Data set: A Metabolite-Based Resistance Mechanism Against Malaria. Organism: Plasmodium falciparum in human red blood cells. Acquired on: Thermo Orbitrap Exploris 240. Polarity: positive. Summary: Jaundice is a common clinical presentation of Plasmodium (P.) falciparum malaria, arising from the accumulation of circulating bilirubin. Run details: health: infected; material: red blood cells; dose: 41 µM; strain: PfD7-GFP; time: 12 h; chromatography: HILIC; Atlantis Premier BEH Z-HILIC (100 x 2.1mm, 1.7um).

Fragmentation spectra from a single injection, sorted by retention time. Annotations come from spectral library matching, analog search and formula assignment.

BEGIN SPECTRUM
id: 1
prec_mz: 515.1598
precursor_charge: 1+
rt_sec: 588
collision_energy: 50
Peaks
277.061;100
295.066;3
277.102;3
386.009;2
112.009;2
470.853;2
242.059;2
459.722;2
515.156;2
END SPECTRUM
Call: Ion formula C16H36KN4O8S2+; adduct and structure open. Another ion of the same compound would help confirm this. Confidence 0.94.

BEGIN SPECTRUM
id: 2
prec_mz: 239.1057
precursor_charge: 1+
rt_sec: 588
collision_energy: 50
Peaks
131.118;100 = C6H15N2O+ (C2H4O3S lost)
88.076;68 = C4H10NO+ (C4H9NO3S lost)
70.065;65 = C4H8N+ (C4H11NO4S lost)
154.033;35
84.081;28 = C5H10N+ (C3H9NO4S lost)
112.099;25
99.091;23 = C5H11N2+ (C3H8O4S lost)
128.094;16
97.076;13 = C5H9N2+ (C3H10O4S lost)
143.118;12 = C7H15N2O+ (CH4O3S lost)
194.052;12
133.123;8
100.075;7 = C5H10NO+ (C3H9NO3S lost)
56.049;5
END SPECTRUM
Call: Formula C8H18N2O4S, ion [M+H]+. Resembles 4-(2-Hydroxyethyl)-1-piperazineethanesulfonic acid (O=S(=O)([O-])CCN1CC[NH+](CCO)CC1) but not peak for peak; possibly an isomer.

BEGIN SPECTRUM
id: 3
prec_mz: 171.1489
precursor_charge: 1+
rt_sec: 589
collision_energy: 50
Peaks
46.065;100 = C2H8N+ (C7H11NO lost)
72.044;94 = C3H6NO+ (C6H13N lost)
171.150;80 = precursor
89.071;37 = C3H9N2O+ (C6H10 lost)
55.054;34 = C4H7+ (C5H12N2O lost)
79.875;29
END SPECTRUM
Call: C9H19N2O+; most likely C9H18N2O as [M+H]+. No structure assigned. Likely class: Organic carbonic acids and derivatives. Confidence 0.99.
Possible structures for C9H18N2O [M+H]+ (probability): 3-Cyclohexyl-1,1-dimethylurea, CN(C)C(=O)NC1CCCCC1, p=0.31 | other, p=0.69

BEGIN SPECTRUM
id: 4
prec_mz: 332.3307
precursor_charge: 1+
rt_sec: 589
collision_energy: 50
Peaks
91.054;100 = C7H7+
332.331;56 = precursor
58.065;40 = C3H8N+
240.268;22 = C16H34N+ (C7H8 lost)
76.946;2
END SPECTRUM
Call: [M]+ of C23H42N: Benzyl-dimethyl-tetradecylammonium, CCCCCCCCCCCCCC[N+](C)(C)Cc1ccccc1, or an isomer much like it. Confidence 0.96.
Possible structures for C23H42N [M]+ (probability): Benzyl-dimethyl-tetradecylammonium, CCCCCCCCCCCCCC[N+](C)(C)Cc1ccccc1, p=0.96 | other, p=0.04

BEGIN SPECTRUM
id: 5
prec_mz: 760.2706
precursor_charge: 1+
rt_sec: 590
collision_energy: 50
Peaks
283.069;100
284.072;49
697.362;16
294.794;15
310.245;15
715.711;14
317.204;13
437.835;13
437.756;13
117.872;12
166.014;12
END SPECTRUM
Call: Unknown.

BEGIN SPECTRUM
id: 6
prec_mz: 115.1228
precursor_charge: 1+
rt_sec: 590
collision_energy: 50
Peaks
72.081;100 = C4H10N+ (C2H5N lost)
55.054;21 = C4H7+ (C2H8N2 lost)
115.123;11 = precursor
70.065;10 = C4H8N+ (C2H7N lost)
87.092;7 = C4H11N2+ (C2H4 lost)
44.050;6 = C2H6N+ (C4H9N lost)
98.096;6 = C6H12N+ (NH3 lost)
77.070;4
102.050;4
END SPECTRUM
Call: C6H15N2+; most likely C6H14N2 as [M+H]+. No structure assigned. Confidence 0.74.
Possible structures for C6H14N2 [M+H]+ (probability): 2,4,5-trimethylimidazolidine, CC1NC(C)C(C)N1, p=0.05 | 2-methyl-1,3-diazepane, CC1NCCCCN1, p=0.04 | N'-ethenylbutane-1,4-diamine, C=CNCCCCN, p=0.04 | 2-(aziridin-1-yl)-2-methylpropan-1-amine, CC(C)(CN)N1CC1, p=0.03 | other, p=0.84

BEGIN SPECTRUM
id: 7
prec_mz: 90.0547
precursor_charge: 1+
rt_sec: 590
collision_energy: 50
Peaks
44.049;100 = C2H6N+ (CH2O2 lost)
72.081;41
90.055;8 = precursor
51.059;8
54.071;7
55.055;7
58.011;6
END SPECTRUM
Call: C3H8NO2+; most likely C3H7NO2 as [M+H]+. No structure assigned. Confidence 0.95.
Possible structures for C3H7NO2 [M+H]+ (probability): Sarcosine, CNCC(=O)O, p=0.23 | beta-Alanine, NCCC(=O)O, p=0.05 | other, p=0.72

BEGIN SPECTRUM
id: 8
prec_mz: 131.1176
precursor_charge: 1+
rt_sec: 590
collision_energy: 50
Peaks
131.118;100 = precursor
88.076;15 = C4H10NO+ (C2H5N lost)
70.065;9 = C4H8N+ (C2H7NO lost)
86.097;6 = C5H12N+ (CH3NO lost)
44.049;5 = C2H6N+ (C4H9NO lost)
129.103;5
85.946;4
119.838;4
END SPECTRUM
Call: Ion formula C6H15N2O+; adduct and structure open. Possibly formed in the source. Confidence 0.99.

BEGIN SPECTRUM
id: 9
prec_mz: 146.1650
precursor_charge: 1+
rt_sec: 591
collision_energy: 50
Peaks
72.081;100 = C4H10N+ (C3H10N2 lost)
112.112;21
58.065;9 = C3H8N+ (C4H12N2 lost)
146.166;6 = precursor
75.092;6 = C3H11N2+ (C4H9N lost)
84.081;6
76.984;5
129.139;5 = C7H17N2+ (NH3 lost)
END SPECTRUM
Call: [M+H]+, C7H19N3, NCCCCNCCCN, spermidine [level 2] No standard was run, so an isomer is possible.

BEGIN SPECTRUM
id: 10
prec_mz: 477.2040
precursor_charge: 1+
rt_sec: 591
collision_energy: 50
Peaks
239.106;100
131.118;14 = C6H15N2O+
239.137;6
70.065;5 = C4H8N+
88.076;5 = C4H10NO+
112.099;3
152.037;3
182.852;3
139.963;2
END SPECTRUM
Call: Ion formula C16H37N4O8S2+; adduct and structure open. Confidence 0.99.

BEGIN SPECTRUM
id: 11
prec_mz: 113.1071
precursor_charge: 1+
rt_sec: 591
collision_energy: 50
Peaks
113.107;100 = precursor
70.065;20 = C4H8N+ (C2H5N lost)
96.081;16 = C6H10N+ (NH3 lost)
44.049;6 = C2H6N+ (C4H7N lost)
58.065;3 = C3H8N+ (C3H5N lost)
42.034;3 = C2H4N+ (C4H9N lost)
79.054;3
83.982;2
93.935;2
END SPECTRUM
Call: Ion formula C6H13N2+; adduct and structure open. Confidence 1.00.

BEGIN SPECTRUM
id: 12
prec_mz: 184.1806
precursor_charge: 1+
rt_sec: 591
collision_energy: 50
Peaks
72.081;100 = C4H10N+ (C6H12N2 lost)
113.107;43 = C6H13N2+ (C4H9N lost)
96.080;39 = C6H10N+ (C4H12N2 lost)
157.141;39
70.065;39 = C4H8N+ (C6H14N2 lost)
152.088;38
END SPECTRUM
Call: Ion formula C10H22N3+; adduct and structure open. Confidence 1.00.

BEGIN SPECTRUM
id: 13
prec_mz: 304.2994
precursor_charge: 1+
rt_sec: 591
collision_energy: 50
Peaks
91.054;100 = C7H7+
92.058;53
58.065;37 = C3H8N+
201.202;20
119.865;17
END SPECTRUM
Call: Ion formula C21H38N+; adduct and structure open. Confidence 1.00.

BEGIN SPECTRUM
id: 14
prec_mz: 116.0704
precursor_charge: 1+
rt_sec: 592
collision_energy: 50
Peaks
70.065;100 = C4H8N+ pyrrolinium (proline/pyrrolidine immonium)
72.081;44 = C4H10N+ (CO2 lost)
116.070;39 = precursor
44.049;9 = C2H6N+ (C3H4O2 lost)
50.028;8
73.084;8
END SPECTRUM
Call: Proline, O=C(O)C1CCCN1; C5H9NO2, [M+H]+. No standard was run. Confidence 0.94.
Possible structures for C5H9NO2 [M+H]+ (probability): Proline, O=C(O)C1CCCN1, p=0.94 | other, p=0.06

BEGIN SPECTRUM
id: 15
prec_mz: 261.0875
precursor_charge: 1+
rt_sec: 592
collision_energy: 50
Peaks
261.088;100 = precursor
157.134;9 = C8H17N2O+ (HNaO3S lost)
84.081;3 = C5H10N+ (C3H8NNaO4S lost)
100.076;3 = C5H10NO+ (C3H8NNaO3S lost)
174.019;2 = C4H9NNaO3S+ (C4H9NO lost)
139.957;1
END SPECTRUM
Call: 4-(2-Hydroxyethyl)-1-piperazineethanesulfonic acid, O=S(=O)(O)CCN1CCN(CCO)CC1; C8H18N2O4S, [M+Na]+. No standard was run. Confidence 0.92.
Possible structures for C8H18N2O4S [M+Na]+ (probability): 4-(2-Hydroxyethyl)-1-piperazineethanesulfonic acid, O=S(=O)(O)CCN1CCN(CCO)CC1, p=0.92 | other, p=0.08

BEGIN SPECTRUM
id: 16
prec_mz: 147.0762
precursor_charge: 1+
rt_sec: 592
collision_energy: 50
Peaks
84.044;100 = C4H6NO+ (CH5NO2 lost)
130.050;43 = C5H8NO3+ (NH3 lost)
101.071;5 = C4H9N2O+ (CH2O2 lost)
56.049;5 = C3H6N+ (C2H5NO3 lost)
147.077;3 = precursor
102.055;3 = C4H8NO2+ (CH3NO lost)
72.081;2
123.965;2
41.039;1
85.028;1 = C4H5O2+ (CH6N2O lost)
END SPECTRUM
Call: Glutamine, C5H10N2O3, [M+H]+, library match (level 2). SMILES N=C(O)CCC(N)C(=O)O

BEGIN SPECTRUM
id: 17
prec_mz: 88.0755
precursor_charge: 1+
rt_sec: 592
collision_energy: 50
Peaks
88.076;100 = precursor
70.065;46 = C4H8N+ (H2O lost)
43.018;22 = C2H3O+ (C2H7N lost)
71.049;10 = C4H7O+ (NH3 lost)
END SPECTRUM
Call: Ion formula C4H10NO+; adduct and structure open. Possibly formed in the source. Confidence 1.00.

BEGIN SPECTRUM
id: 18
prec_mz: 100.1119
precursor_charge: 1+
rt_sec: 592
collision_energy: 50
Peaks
100.112;100 = precursor
55.054;25 = C4H7+ (C2H7N lost)
83.086;18 = C6H11+ (NH3 lost)
77.924;10
END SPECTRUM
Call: Ion formula C6H14N+; adduct and structure open. Confidence 1.00.

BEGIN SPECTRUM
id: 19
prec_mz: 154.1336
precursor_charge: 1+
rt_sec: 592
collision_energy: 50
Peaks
95.060;100 = C5H7N2+ (C3H9N lost)
154.134;60 = precursor
60.081;23 = C3H10N+ (C5H6N2 lost)
68.050;5 = C4H6N+ (C4H10N2 lost)
END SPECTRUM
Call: Ion formula C8H16N3+; adduct and structure open. Possibly formed in the source. Confidence 1.00.

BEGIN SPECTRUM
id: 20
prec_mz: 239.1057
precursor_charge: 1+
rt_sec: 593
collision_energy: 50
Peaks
239.106;100 = precursor
131.118;23 = C6H15N2O+ (C2H4O3S lost)
88.076;13 = C4H10NO+ (C4H9NO3S lost)
70.065;11 = C4H8N+ (C4H11NO4S lost)
152.038;9 = C4H10NO3S+ (C4H9NO lost)
112.099;6
99.092;5 = C5H11N2+ (C3H8O4S lost)
84.081;5 = C5H10N+ (C3H9NO4S lost)
128.094;4
192.057;3
143.118;3 = C7H15N2O+ (CH4O3S lost)
97.076;2 = C5H9N2+ (C3H10O4S lost)
100.075;2 = C5H10NO+ (C3H9NO3S lost)
164.038;2 = C5H10NO3S+ (C3H9NO lost)
END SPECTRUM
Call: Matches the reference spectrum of 4-(2-Hydroxyethyl)-1-piperazineethanesulfonic acid. Formula C8H18N2O4S, ion [M+H]+, structure C1CN(CCS(=O)(=O)[O-])CC[NH+]1CCO.

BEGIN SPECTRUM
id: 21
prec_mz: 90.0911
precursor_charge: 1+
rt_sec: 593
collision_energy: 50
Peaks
44.049;100 = C2H6N+ (C2H6O lost)
90.091;34 = precursor
72.081;33 = C4H10N+ (H2O lost)
45.034;6 = C2H5O+ (C2H7N lost)
68.080;6
END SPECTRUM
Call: C4H12NO+; most likely C4H11NO as [M+H]+. No structure assigned. Confidence 0.98.
Possible structures for C4H11NO [M+H]+ (probability): 2-(ethylamino)ethanol, CCNCCO, p=0.20 | Dimethylethanolamine, CN(C)CCO, p=0.20 | other, p=0.60

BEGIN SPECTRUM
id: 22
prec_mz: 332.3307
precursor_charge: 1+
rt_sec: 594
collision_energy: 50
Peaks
91.054;100 = C7H7+
332.331;85 = precursor
58.065;43 = C3H8N+
240.268;26 = C16H34N+ (C7H8 lost)
121.974;2
END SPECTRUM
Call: [M]+ of C23H42N: Benzyl-dimethyl-tetradecylammonium, CCCCCCCCCCCCCC[N+](C)(C)Cc1ccccc1, or an isomer much like it. Likely class: Benzene and substituted derivatives. Confidence 0.97.
Possible structures for C23H42N [M]+ (probability): Benzyl-dimethyl-tetradecylammonium, CCCCCCCCCCCCCC[N+](C)(C)Cc1ccccc1, p=0.97 | other, p=0.03

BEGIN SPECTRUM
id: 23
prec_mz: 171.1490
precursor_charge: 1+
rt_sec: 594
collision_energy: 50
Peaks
72.045;100 = C3H6NO+ (C6H13N lost)
171.149;80 = precursor
46.065;78 = C2H8N+ (C7H11NO lost)
89.071;64 = C3H9N2O+ (C6H10 lost)
55.054;36 = C4H7+ (C5H12N2O lost)
83.085;32 = C6H11+ (C3H8N2O lost)
114.900;25
80.923;25
END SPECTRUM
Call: 3-Cyclohexyl-1,1-dimethylurea, CN(C)C(=O)NC1CCCCC1; C9H18N2O, [M+H]+. No standard was run. Confidence 0.91.
Possible structures for C9H18N2O [M+H]+ (probability): 3-Cyclohexyl-1,1-dimethylurea, CN(C)C(=O)NC1CCCCC1, p=0.91 | other, p=0.09

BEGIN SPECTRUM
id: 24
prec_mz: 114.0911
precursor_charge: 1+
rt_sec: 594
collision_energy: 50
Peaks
44.049;100 = C2H6N+ (C4H6O lost)
114.091;20 = precursor
72.081;14 = C4H10N+ (C2H2O lost)
86.071;8
86.060;5 = C4H8NO+ (C2H4 lost)
58.065;5 = C3H8N+ (C3H4O lost)
91.960;4
END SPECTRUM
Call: Ion formula C6H12NO+; adduct and structure open. Confidence 0.97.

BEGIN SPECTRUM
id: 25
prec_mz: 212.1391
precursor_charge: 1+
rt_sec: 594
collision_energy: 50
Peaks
111.055;100 = C5H7N2O+ (C5H11NO lost)
153.066;88 = C7H9N2O2+ (C3H9N lost)
58.065;50 = C3H8N+ (C7H10N2O2 lost)
49.028;31 = CH5O2+ (C9H13N3 lost)
60.081;26 = C3H10N+ (C7H8N2O2 lost)
76.086;24
END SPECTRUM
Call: Ion formula C10H18N3O2+; adduct and structure open. Confidence 1.00.

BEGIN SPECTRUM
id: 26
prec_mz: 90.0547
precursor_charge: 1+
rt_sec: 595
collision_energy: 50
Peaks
44.049;100 = C2H6N+ (CH2O2 lost)
72.081;21
90.055;9 = precursor
62.989;6
END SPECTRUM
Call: Ion formula C3H8NO2+; adduct and structure open. Confidence 1.00.
Possible structures for C3H7NO2 [M+H]+ (probability): Alanine, CC(N)C(=O)O, p=0.30 | other, p=0.70

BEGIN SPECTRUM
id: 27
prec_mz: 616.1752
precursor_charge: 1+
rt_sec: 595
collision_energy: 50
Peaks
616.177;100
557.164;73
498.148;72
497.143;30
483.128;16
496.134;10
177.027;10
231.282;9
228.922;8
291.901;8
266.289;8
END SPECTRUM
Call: Unassigned.

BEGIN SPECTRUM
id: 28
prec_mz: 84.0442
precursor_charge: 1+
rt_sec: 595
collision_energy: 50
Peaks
84.044;100 = precursor
56.049;29 = C3H6N+ (CO lost)
41.039;7 = C3H5+ (HNCO lost)
42.034;7 = C2H4N+ (C2H2O lost)
END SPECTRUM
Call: Ion formula C4H6NO+; adduct and structure open. Possibly formed in the source. Confidence 1.00.

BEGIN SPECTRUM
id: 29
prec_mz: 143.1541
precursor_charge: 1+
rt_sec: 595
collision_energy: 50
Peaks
100.112;100 = C6H14N+ (C2H5N lost)
72.081;48 = C4H10N+ (C4H9N lost)
55.054;31 = C4H7+ (C4H12N2 lost)
117.038;20
END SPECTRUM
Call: Ion formula C8H19N2+; adduct and structure open. Confidence 1.00.

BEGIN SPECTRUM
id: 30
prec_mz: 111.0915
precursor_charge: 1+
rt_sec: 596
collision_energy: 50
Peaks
111.092;100 = precursor
70.065;20 = C4H8N+ (C2H3N lost)
42.034;1 = C2H4N+ (C4H7N lost)
43.054;1 = C3H7+ (C3H4N2 lost)
49.927;1
END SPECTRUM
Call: Ion formula C6H11N2+; adduct and structure open. Confidence 0.99.

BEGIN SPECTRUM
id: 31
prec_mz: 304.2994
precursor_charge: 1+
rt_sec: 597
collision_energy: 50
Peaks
91.054;100 = C7H7+
304.300;50 = precursor
58.065;34 = C3H8N+
212.238;20 = C14H30N+ (C7H8 lost)
78.970;4
290.219;3
END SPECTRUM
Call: Ion formula C21H38N+; adduct and structure open. Likely class: Benzene and substituted derivatives. Confidence 1.00.

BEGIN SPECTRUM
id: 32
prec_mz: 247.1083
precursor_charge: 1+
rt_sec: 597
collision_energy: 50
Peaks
247.109;100 = precursor
144.993;98 = C3H6NaO3S+ (C5H14N2 lost)
109.082;37
120.986;37
END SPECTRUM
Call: Ion formula C8H20N2NaO3S+; adduct and structure open. Another ion of the same compound would help confirm this. Confidence 0.98.

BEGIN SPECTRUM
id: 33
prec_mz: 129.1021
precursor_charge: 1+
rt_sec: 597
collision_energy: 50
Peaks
129.102;100 = precursor
84.044;72 = C4H6NO+ (C2H7N lost)
112.100;49
83.060;12 = C4H7N2+ (C2H6O lost)
112.112;7
71.058;7
END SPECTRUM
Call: Ion formula C6H13N2O+; adduct and structure open. Confidence 0.98.
